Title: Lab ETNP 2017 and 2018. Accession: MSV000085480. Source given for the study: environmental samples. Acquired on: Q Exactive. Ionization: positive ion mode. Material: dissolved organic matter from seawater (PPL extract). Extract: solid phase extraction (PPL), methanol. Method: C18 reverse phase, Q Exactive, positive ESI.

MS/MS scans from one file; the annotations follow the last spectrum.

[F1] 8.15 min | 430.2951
Vs (over 70%) at m/z 96.081 [C6H10N+], 112.076 [C6H10NO+], 430.295 [precursor].
M (10 to 30%) at m/z 81.034 [C5H5O+], 93.070 [C7H9+], 95.049 [C6H7O+], 107.085 [C8H11+], 109.065 [C7H9O+], 119.085 [C9H11+], 121.065 [C8H9O+], 121.101 [C9H13+], 124.076 [C7H10NO+].
W (up to 10%) at m/z 79.054 [C6H7+], 81.057, 81.070 [C6H9+], 91.054 [C7H7+], 94.065 [C6H8N+], 95.085 [C7H11+], 109.101 [C8H13+], 126.091 [C7H12NO+], 133.101 [C10H13+], 145.101 [C11H13+].
[F2] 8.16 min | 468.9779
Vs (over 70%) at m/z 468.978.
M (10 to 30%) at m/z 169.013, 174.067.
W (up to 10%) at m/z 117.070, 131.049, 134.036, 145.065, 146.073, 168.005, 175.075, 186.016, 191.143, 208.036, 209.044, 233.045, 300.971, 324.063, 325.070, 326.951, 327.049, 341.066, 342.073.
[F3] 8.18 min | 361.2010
Vs (over 70%) at m/z 283.169 [C19H23O2+ (loss of C2H6O3)], 361.201 [precursor].
S (30 to 70%) at m/z 255.174 [C18H23O+], 301.179 [C19H25O3+ (loss of C2H4O2)], 343.190 [C21H27O4+ (loss of H2O)].
M (10 to 30%) at m/z 81.070 [C6H9+], 107.085 [C8H11+], 109.101 [C8H13+], 157.101 [C12H13+], 159.080 [C11H11O+], 159.117 [C12H15+], 171.116 [C13H15+], 185.096 [C13H13O+], 195.117 [C15H15+], 213.127 [C15H17O+], 241.159 [C17H21O+], 251.145, 269.154 [C18H21O2+ (loss of C3H8O3)], 301.143 [C18H21O4+ (loss of C3H8O)], 311.163 [C20H23O3+ (loss of CH6O2)], 329.174 [C20H25O4+ (loss of CH4O)], 343.153.
[F4] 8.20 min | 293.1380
Vs (over 70%) at m/z 215.107 [C14H15O2+ (loss of C2H6O3)], 243.101 [C15H15O3+ (loss of CH6O2)], 261.112 [C15H17O4+ (loss of CH4O)].
S (30 to 70%) at m/z 141.055 [C7H9O3+], 233.117 [C14H17O3+ (loss of C2H4O2)].
M (10 to 30%) at m/z 83.049 [C5H7O+], 97.065 [C6H9O+], 149.060 [C9H9O2+], 159.117 [C12H15+], 165.055 [C9H9O3+], 173.096 [C12H13O+], 187.112 [C13H15O+], 193.049 [C10H9O4+], 201.091 [C13H13O2+ (loss of C3H8O3)], 205.122 [C13H17O2+ (loss of C3H4O3)], 219.102 [C13H15O3+ (loss of C3H6O2)], 225.091 [C15H13O2+ (loss of CH8O3)], 275.127 [C16H19O4+ (loss of H2O)], 293.138 [precursor].
W (up to 10%) at m/z 181.050 [C9H9O4+], 191.070 [C11H11O3+], 205.086 [C12H13O3+ (loss of C4H8O2)].
[F5] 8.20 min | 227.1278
Vs (over 70%) at m/z 167.107 [C10H15O2+ (loss of C2H4O2)].
M (10 to 30%) at m/z 100.112, 121.101 [C9H13+], 139.112 [C9H15O+ (loss of C3H4O3)], 149.096 [C10H13O+ (loss of C2H6O3)], 195.101 [C11H15O3+ (loss of CH4O)], 213.112 [C11H17O4+ (loss of CH2)].
W (up to 10%) at m/z 79.054, 81.070, 83.049, 85.028, 93.070 [C7H9+], 95.085 [C7H11+], 97.065 [C6H9O+], 105.070, 107.085 [C8H11+], 111.044 [C6H7O2+], 131.085 [C10H11+ (loss of C2H8O4)], 133.101 [C10H13+ (loss of C2H6O4)], 135.080, 177.091 [C11H13O2+ (loss of CH6O2)], 209.165.
[F6] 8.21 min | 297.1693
Vs (over 70%) at m/z 171.102 [C9H15O3+], 237.148 [C14H21O3+ (loss of C2H4O2)].
S (30 to 70%) at m/z 111.080 [C7H11O+], 139.075 [C8H11O2+], 153.127 [C10H17O+], 187.112 [C13H15O+], 205.122 [C13H17O2+ (loss of C3H8O3)], 219.138 [C14H19O2+ (loss of C2H6O3)], 247.132 [C15H19O3+ (loss of CH6O2)], 265.144 [C15H21O4+ (loss of CH4O)].
M (10 to 30%) at m/z 85.028 [C4H5O2+], 93.070 [C7H9+], 95.049 [C6H7O+], 109.065 [C7H9O+], 113.096 [C7H13O+], 121.065 [C8H9O+], 153.055 [C8H9O3+], 159.117 [C12H15+], 177.127 [C12H17O+], 179.107 [C11H15O2+], 191.106 [C12H15O2+], 279.160 [C16H23O4+ (loss of H2O)].
[F7] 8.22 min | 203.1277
Vs (over 70%) at m/z 83.086 [C6H11+], 111.080 [C7H11O+ (loss of C3H8O3)], 189.112 [C9H17O4+ (loss of CH2)].
S (30 to 70%) at m/z 139.075 [C8H11O2+ (loss of C2H8O2)], 157.086 [C8H13O3+ (loss of C2H6O)].
M (10 to 30%) at m/z 143.107 [C8H15O2+ (loss of C2H4O2)].
W (up to 10%) at m/z 79.054, 93.070 [C7H9+], 95.085, 97.065, 101.096, 121.065 [C8H9O+ (loss of C2H10O3)], 125.096 [C8H13O+ (loss of C2H6O3)], 129.091 [C7H13O2+ (loss of C3H6O2)], 171.101 [C9H15O3+ (loss of CH4O)].
[F8] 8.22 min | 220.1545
Vs (over 70%) at m/z 189.112 [C9H17O4+ (loss of CH5N)].
S (30 to 70%) at m/z 111.080 [C7H11O+].
M (10 to 30%) at m/z 83.086 [C6H11+], 139.075 [C8H11O2+ (loss of C2H11NO2)], 157.086 [C8H13O3+ (loss of C2H9NO)].
W (up to 10%) at m/z 93.070, 95.085, 121.065, 125.096, 129.091, 143.107 [C8H15O2+ (loss of C2H7NO2)], 171.101 [C9H15O3+ (loss of CH7NO)], 203.128 [C10H19O4+ (loss of NH3)].
[F9] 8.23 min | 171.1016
Vs (over 70%) at m/z 83.086 [C6H11+ (loss of C3H4O3)].
M (10 to 30%) at m/z 89.071, 93.070 [C7H9+ (loss of C2H6O3)], 111.080 [C7H11O+ (loss of C2H4O2)].
W (up to 10%) at m/z 79.054, 88.953, 91.054, 95.049, 95.086, 97.065 [C6H9O+ (loss of C3H6O2)], 101.060, 101.096, 111.044, 121.065 [C8H9O+ (loss of CH6O2)], 125.096, 128.062, 129.091, 139.075, 143.085, 156.093, 157.086, 171.100 [precursor].
[F10] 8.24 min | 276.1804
Vs (over 70%) at m/z 167.107 [C10H15O2+].
S (30 to 70%) at m/z 195.101 [C11H15O3+ (loss of C2H11NO2)], 213.112 [C11H17O4+ (loss of C2H9NO)], 227.128 [C12H19O4+ (loss of CH7NO)].
M (10 to 30%) at m/z 121.101 [C9H13+], 149.096 [C10H13O+], 177.091 [C11H13O2+ (loss of C2H13NO3)].
W (up to 10%) at m/z 93.070, 95.086 [C7H11+], 107.086 [C8H11+], 111.044 [C6H7O2+], 131.086 [C10H11+], 133.101, 139.112 [C9H15O+], 181.122 [C11H17O2+ (loss of C2H9NO3)], 190.087, 209.117, 216.104, 227.107, 244.098, 244.135, 258.118.
[F11] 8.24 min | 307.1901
Vs (over 70%) at m/z 155.107 [C9H15O2+].
S (30 to 70%) at m/z 113.096 [C7H13O+].
M (10 to 30%) at m/z 95.085 [C7H11+], 97.065 [C6H9O+], 109.065 [C7H9O+], 145.101 [C11H13+], 159.117 [C12H15+], 187.112 [C13H15O+], 201.127 [C14H17O+], 229.123 [C15H17O2+ (loss of C3H10O2)], 229.158 [C16H21O+ (loss of C2H6O3)], 247.133 [C15H19O3+ (loss of C3H8O)], 271.169 [C18H23O2+ (loss of 2 H2O)], 289.179 [C18H25O3+ (loss of H2O)], 307.190 [precursor].
W (up to 10%) at m/z 119.085 [C9H11+], 173.132 [C13H17+], 205.122 [C13H17O2+], 247.169 [C16H23O2+ (loss of C2H4O2)], 261.185 [C17H25O2+ (loss of CH2O2)], 275.128, 289.143.
[F12] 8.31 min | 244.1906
Vs (over 70%) at m/z 212.164 [C12H22NO2+ (loss of CH4O)].
S (30 to 70%) at m/z 149.132 [C11H17+ (loss of C2H9NO3)].
M (10 to 30%) at m/z 81.070 [C6H9+], 83.086 [C6H11+], 166.159 [C11H20N+ (loss of C2H6O3)], 167.143 [C11H19O+ (loss of C2H7NO2)].
W (up to 10%) at m/z 93.070 [C7H9+], 95.085 [C7H11+], 97.065 [C6H9O+], 97.101 [C7H13+], 107.085 [C8H11+], 109.101 [C8H13+], 111.080 [C7H11O+], 121.101 [C9H13+], 125.096, 135.117 [C10H15+], 159.117 [C12H15+ (loss of CH11NO3)], 177.127 [C12H17O+ (loss of CH9NO2)], 184.169 [C11H22NO+ (loss of C2H4O2)], 191.179, 194.154 [C12H20NO+ (loss of CH6O2)], 209.190.
[F13] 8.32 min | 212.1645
Vs (over 70%) at m/z 166.159 [C11H20N+ (loss of CH2O2)], 212.165 [precursor].
S (30 to 70%) at m/z 83.086 [C6H11+], 149.133 [C11H17+ (loss of CH5NO2)].
M (10 to 30%) at m/z 81.070 [C6H9+], 93.070 [C7H9+], 97.065 [C6H9O+], 107.085 [C8H11+], 111.080 [C7H11O+].
W (up to 10%) at m/z 79.054 [C6H7+], 88.953, 121.101 [C9H13+ (loss of C3H9NO2)], 184.169 [C11H22NO+ (loss of CO)], 194.154 [C12H20NO+ (loss of H2O)], 202.252.
[F14] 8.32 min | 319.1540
Vs (over 70%) at m/z 287.128 [C17H19O4+ (loss of CH4O)].
S (30 to 70%) at m/z 199.112 [C14H15O+], 213.127 [C15H17O+], 227.107 [C15H15O2+ (loss of C3H8O3)], 241.122 [C16H17O2+ (loss of C2H6O3)], 301.179, 305.138 [C17H21O5+ (loss of CH2)], 319.153 [precursor].
M (10 to 30%) at m/z 119.086 [C9H11+], 133.101 [C10H13+], 143.086 [C11H11+], 145.101 [C11H13+], 157.101 [C12H13+], 159.080 [C11H11O+], 171.117 [C13H15+], 185.132 [C14H17+], 217.122 [C14H17O2+], 227.142 [C16H19O+ (loss of C2H4O4)], 259.133 [C16H19O3+ (loss of C2H4O2)], 259.169, 273.184, 301.143 [C18H21O4+ (loss of H2O)].
[F15] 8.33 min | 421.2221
Vs (over 70%) at m/z 95.086 [C7H11+], 119.086 [C9H11+], 145.101 [C11H13+], 325.179 [C21H25O3+ (loss of C2H8O4)], 343.191 [C21H27O4+ (loss of C2H6O3)], 421.226 [precursor].
S (30 to 70%) at m/z 81.070 [C6H9+], 95.049 [C6H7O+], 107.085 [C8H11+], 109.065 [C7H9O+], 121.101 [C9H13+], 135.081 [C9H11O+], 157.101 [C12H13+], 159.080 [C11H11O+], 161.096 [C11H13O+], 171.117 [C13H15+], 183.117 [C14H15+], 343.153 [C20H23O5+ (loss of C3H10O2)], 347.203, 371.186, 389.201, 403.211 [C23H31O6+ (loss of H2O)].
[F16] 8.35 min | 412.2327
Vs (over 70%) at m/z 345.170 [C20H25O5+ (loss of CH9NO2)], 377.197 [C21H29O6+ (loss of H2O + NH3)].
S (30 to 70%) at m/z 243.137, 271.169 [C18H23O2+], 285.148 [C18H21O3+], 299.164 [C19H23O3+], 303.158 [C18H23O4+], 317.138 [C18H21O5+ (loss of C3H13NO2)], 317.175 [C19H25O4+ (loss of C2H9NO3)], 327.158, 331.190 [C20H27O4+ (loss of CH7NO3)], 335.185 [C19H27O5+ (loss of C2H7NO2)], 349.201 [C20H29O5+ (loss of CH5NO2)], 359.185 [C21H27O5+ (loss of 2 H2O + NH3)], 363.142, 363.181 [C20H27O6+ (loss of CH7NO)], 377.157, 395.212.
M (10 to 30%) at m/z 145.101 [C11H13+], 171.117 [C13H15+], 215.107 [C14H15O2+], 271.137.
[F17] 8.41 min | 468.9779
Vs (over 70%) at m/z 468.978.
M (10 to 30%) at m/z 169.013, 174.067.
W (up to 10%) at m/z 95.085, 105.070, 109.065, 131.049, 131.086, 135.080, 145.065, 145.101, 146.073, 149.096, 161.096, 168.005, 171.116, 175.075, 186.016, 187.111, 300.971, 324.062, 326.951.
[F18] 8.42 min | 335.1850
Vs (over 70%) at m/z 335.185 [precursor].
S (30 to 70%) at m/z 105.070 [C8H9+], 107.086 [C8H11+], 119.086 [C9H11+], 157.101 [C12H13+], 159.117 [C12H15+], 171.117 [C13H15+], 187.112 [C13H15O+], 197.133 [C15H17+], 201.127 [C14H17O+], 215.142 [C15H19O+], 229.123 [C15H17O2+], 229.159 [C16H21O+], 243.139 [C16H19O2+ (loss of C3H8O3)], 257.118, 257.153 [C17H21O2+ (loss of C2H6O3)], 271.169 [C18H23O2+ (loss of CH2O2 + H2O)], 275.164 [C17H23O3+ (loss of C2H4O2)], 285.148 [C18H21O3+ (loss of CH6O2)], 289.179 [C18H25O3+ (loss of CH2O2)], 303.159 [C18H23O4+ (loss of CH4O)], 317.174 [C19H25O4+ (loss of H2O)].
[F19] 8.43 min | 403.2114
Vs (over 70%) at m/z 403.211 [precursor].
S (30 to 70%) at m/z 385.201 [C23H29O5+ (loss of H2O)].
M (10 to 30%) at m/z 95.085 [C7H11+], 107.086 [C8H11+], 109.065 [C7H9O+], 119.086 [C9H11+], 121.065 [C8H9O+], 131.085 [C10H11+], 135.080 [C9H11O+], 143.085 [C11H11+], 145.101 [C11H13+], 147.080 [C10H11O+], 157.101 [C12H13+], 159.080 [C11H11O+], 159.117 [C12H15+], 297.184 [C20H25O2+], 311.164 [C20H23O3+ (loss of C3H8O3)], 325.178, 339.195 [C22H27O3+ (loss of CH2O2 + H2O)], 343.190 [C21H27O4+ (loss of C2H4O2)], 357.205 [C22H29O4+ (loss of CH2O2)], 371.185 [C22H27O5+ (loss of CH4O)].
[F20] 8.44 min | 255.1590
Vs (over 70%) at m/z 195.138 [C12H19O2+ (loss of C2H4O2)].
M (10 to 30%) at m/z 109.101 [C8H13+], 139.075 [C8H11O2+], 149.132 [C11H17+], 151.148 [C11H19+].
W (up to 10%) at m/z 83.086, 95.085 [C7H11+], 107.086, 111.080, 123.117, 125.096 [C8H13O+], 135.080 [C9H11O+], 135.116, 137.096 [C9H13O+], 151.112, 153.091, 167.143 [C11H19O+ (loss of C3H4O3)], 175.148, 177.127, 191.143 [C13H19O+ (loss of CH2O2 + H2O)], 193.159, 255.159 [precursor].
[F21] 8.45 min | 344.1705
Vs (over 70%) at m/z 249.112 [C14H17O4+ (loss of C2H9NO3)], 295.118 [C15H19O6+ (loss of CH7NO)].
S (30 to 70%) at m/z 189.091 [C12H13O2+], 221.117 [C13H17O3+], 313.128 [C15H21O7+ (loss of CH5N)].
M (10 to 30%) at m/z 101.042, 133.101 [C10H13+], 161.096 [C11H13O+], 171.080 [C12H11O+], 193.086 [C11H13O3+], 217.086 [C13H13O3+], 235.096 [C13H15O4+], 267.122 [C14H19O5+ (loss of C2H7NO2)], 277.107 [C15H17O5+ (loss of CH9NO2)], 277.143, 295.152, 309.169, 327.144 [C16H23O7+ (loss of NH3)].
W (up to 10%) at m/z 149.096 [C10H13O+], 207.102 [C12H15O3+], 217.121, 249.149 [C15H21O3+ (loss of CH5NO4)].
[F22] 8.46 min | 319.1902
Vs (over 70%) at m/z 319.190 [precursor].
S (30 to 70%) at m/z 301.179 [C19H25O3+ (loss of H2O)].
M (10 to 30%) at m/z 93.070 [C7H9+], 95.085 [C7H11+], 145.101 [C11H13+], 157.101 [C12H13+], 171.116 [C13H15+], 185.133 [C14H17+], 199.112 [C14H15O+], 199.147 [C15H19+], 213.128 [C15H17O+], 227.143 [C16H19O+ (loss of C3H8O3)], 241.122 [C16H17O2+ (loss of C3H10O2)], 241.158 [C17H21O+ (loss of C2H6O3)], 245.153 [C16H21O2+ (loss of C3H6O2)], 259.132 [C16H19O3+ (loss of C3H8O)], 259.169 [C17H23O2+ (loss of C2H4O2)], 273.149 [C17H21O3+ (loss of C2H6O)], 273.184 [C18H25O2+ (loss of CH2O2)], 283.169 [C19H23O2+ (loss of 2 H2O)], 287.163 [C18H23O3+ (loss of CH4O)], 301.143.
[F23] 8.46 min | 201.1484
Vs (over 70%) at m/z 123.117 [C9H15+ (loss of C2H6O3)].
S (30 to 70%) at m/z 81.070 [C6H9+], 133.101 [C10H13+ (loss of CH8O3)], 187.133 [C10H19O3+ (loss of CH2)].
M (10 to 30%) at m/z 83.086 [C6H11+], 93.070 [C7H9+].
W (up to 10%) at m/z 85.065, 91.054 [C7H7+], 95.086, 97.101, 105.070 [C8H9+ (loss of C3H12O3)], 107.085 [C8H11+ (loss of C3H10O3)], 109.065, 109.101 [C8H13+ (loss of C3H8O3)], 111.080 [C7H11O+ (loss of C4H10O2)], 137.060, 141.127 [C9H17O+ (loss of C2H4O2)], 145.101, 151.112 [C10H15O+ (loss of CH6O2)], 159.117, 169.122 [C10H17O2+ (loss of CH4O)], 173.096.
[F24] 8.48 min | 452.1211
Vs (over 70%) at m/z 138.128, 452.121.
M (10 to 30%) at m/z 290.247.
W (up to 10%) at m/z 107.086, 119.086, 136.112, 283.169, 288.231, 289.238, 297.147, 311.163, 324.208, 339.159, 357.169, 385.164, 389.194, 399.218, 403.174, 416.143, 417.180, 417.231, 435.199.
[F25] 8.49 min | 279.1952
Vs (over 70%) at m/z 279.195 [precursor].
S (30 to 70%) at m/z 149.096 [C10H13O+], 205.159 [C14H21O+ (loss of C3H6O2)], 247.169 [C16H23O2+ (loss of CH4O)].
M (10 to 30%) at m/z 145.101 [C11H13+], 159.117 [C12H15+], 163.112 [C11H15O+], 187.148 [C14H19+ (loss of C3H8O3)], 191.106 [C12H15O2+ (loss of C5H12O)], 203.143 [C14H19O+ (loss of C3H8O2)], 219.174 [C15H23O+ (loss of C2H4O2)], 223.133 [C13H19O3+ (loss of C4H8)].
W (up to 10%) at m/z 95.085 [C7H11+], 107.085 [C8H11+], 111.044 [C6H7O2+], 119.085 [C9H11+], 121.101 [C9H13+], 131.085 [C10H11+], 135.080 [C9H11O+], 201.164 [C15H21+ (loss of C2H6O3)], 229.159 [C16H21O+ (loss of CH6O2)], 261.185 [C17H25O2+ (loss of H2O)].

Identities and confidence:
F1 (430.2951): The ion is C26H40NO4+.
F2 (468.9779): Unassigned.
F3 (361.2010): The ion is C21H29O5+.
F4 (293.1380): The ion is C16H21O5+.
F5 (227.1278): C12H19O4+; most likely C12H18O4 as [M+H]+. No structure assigned.
F6 (297.1693): The ion is C16H25O5+.
F7 (203.1277): C10H19O4+; most likely C10H18O4 as [M+H]+. No structure assigned. Likely class: Fatty Acyls.
Ranked candidates for C10H18O4 [M+H]+: 0.18 8-ethoxy-8-oxooctanoic acid, CCOC(=O)CCCCCCC(=O)O | 0.13 Dimethyl suberate, COC(=O)CCCCCCC(=O)OC | 0.09 Sebacic acid, O=C(O)CCCCCCCCC(=O)O | 0.08 COC(=O)CCCCCCCC(=O)O | 0.52 something else
F8 (220.1545): C10H22NO4+; most likely C10H18O4 as [M+NH4]+. No structure assigned. Likely class: Fatty Acyls.
Ranked candidates for C10H18O4 [M+NH4]+: 0.43 Dimethyl suberate, COC(=O)CCCCCCC(=O)OC | 0.04 COC(=O)CCCCCCCC(=O)O | 0.03 Sebacic acid, O=C(O)CCCCCCCCC(=O)O | 0.50 something else
F9 (171.1016): The ion is C9H15O3+.
F10 (276.1804): C13H26NO5+; most likely C13H22O5 as [M+NH4]+. No structure assigned.
Ranked candidates for C13H22O5 [M+NH4]+: 0.43 dimethyl 4-oxoundecanedioate, COC(=O)CCCCCCC(=O)CCC(=O)OC | 0.09 dimethyl 6-oxoundecanedioate, COC(=O)CCCCC(=O)CCCCC(=O)OC | 0.06 dimethyl 5-oxoundecanedioate, COC(=O)CCCCCC(=O)CCCC(=O)OC | 0.06 dimethyl 2-(4-oxobutyl)heptanedioate, COC(=O)CCCCC(CCCC=O)C(=O)OC | 0.36 something else
F11 (307.1901): The ion is C18H27O4+.
F12 (244.1906): C13H26NO3+; most likely C13H25NO3 as [M+H]+. No structure assigned. Likely class: Fatty Acyls.
F13 (212.1645): The ion is C12H22NO2+.
F14 (319.1540): The ion is C18H23O5+.
F15 (421.2221): The ion is C23H33O7+.
F16 (412.2327): C21H34NO7+; most likely C21H30O7 as [M+NH4]+. No structure assigned.
F17 (468.9779): Unknown.
F18 (335.1850): The ion is C19H27O5+.
F19 (403.2114): The ion is C23H31O6+.
F20 (255.1590): The ion is C14H23O4+.
F21 (344.1705): C16H26NO7+; most likely C16H22O7 as [M+NH4]+. No structure assigned.
F22 (319.1902): The ion is C19H27O4+.
F23 (201.1484): C11H21O3+; most likely C11H20O3 as [M+H]+. No structure assigned. Likely class: Fatty Acyls.
Ranked candidates for C11H20O3 [M+H]+: 0.43 Methyl 9-oxodecanoate, COC(=O)CCCCCCCC(C)=O | 0.05 methyl (2S,4S,6R)-2,4,6-trimethyl-7-oxoheptanoate, COC(=O)C(C)CC(C)CC(C)C=O | 0.52 something else
F24 (452.1211): Unassigned.
F25 (279.1952): The ion is C17H27O3+.
